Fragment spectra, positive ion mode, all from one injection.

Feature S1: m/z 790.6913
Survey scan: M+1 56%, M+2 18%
67.0541 18 C5H7+
69.0698 27 C5H9+
81.0697 32 C6H9+
83.0852 26 C6H11+
93.0698 11 C7H9+
95.0852 25 C7H11+
97.1009 18 C7H13+
109.1009 20 C8H13+
121.1008 24 C9H13+
123.1165 12 C9H15+
135.1165 23 C10H15+
237.2212 15 C16H29O+
519.4377 100 C33H59O4+
547.4694 49 C35H63O4+
Assignment: triacylglycerol; TG 46:3; C49H88O6; [M+NH4]+. Only the total of carbons and double bonds is known. Retention 1410 s. Collision energy 30.

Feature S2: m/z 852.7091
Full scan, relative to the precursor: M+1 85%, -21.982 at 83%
67.0541 43 C5H7+
69.0700 34 C5H9+
71.0854 44 C5H11+
81.0698 56 C6H9+
83.0854 40 C6H11+
95.0853 76 C7H11+
101.9330 22
102.1275 28
109.1010 35 C8H13+
121.1010 28 C9H13+
123.1165 28 C9H15+
135.1161 37 C10H15+
507.4413 100 C35H57NO+•
579.4940 26
Assignment: Ion formula C54H94NO6+; adduct and structure open. Likely class: Glycerolipids. Confidence 0.96. Retention 1411 s. Collision energy 30.

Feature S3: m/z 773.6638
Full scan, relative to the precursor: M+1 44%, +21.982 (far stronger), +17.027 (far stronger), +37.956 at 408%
67.0541 72 C5H7+
69.0698 74 C5H9+
78.0917 38
81.0697 57 C6H9+
83.0854 88 C6H11+
95.0852 100 C7H11+
97.1014 58 C7H13+
109.1013 73 C8H13+
121.1010 95 C9H13+
135.1166 59 C10H15+
191.1791 49 C14H23+
456.7864 48
519.4398 84 C33H59O4+
696.7458 46
Assignment: C49H89O6+; most likely C49H88O6 as [M+H]+. No structure assigned. Likely class: Glycerolipids. Confidence 1.00. Retention 1412 s. Collision energy 30.

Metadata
Organism: Mus musculus
Instrument: Thermo Q Exactive Orbitrap
Preparation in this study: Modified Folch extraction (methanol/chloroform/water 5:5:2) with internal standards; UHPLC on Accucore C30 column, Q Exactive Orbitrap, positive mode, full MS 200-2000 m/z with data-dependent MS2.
Time: 96 h
Genotype: wild type
Dose: 100 uM
Material: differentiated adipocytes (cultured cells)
Treatment: even-chain fatty acid mix (FA 16:0, FA 16:1(9Z))
Strain: 3T3-L1
Study: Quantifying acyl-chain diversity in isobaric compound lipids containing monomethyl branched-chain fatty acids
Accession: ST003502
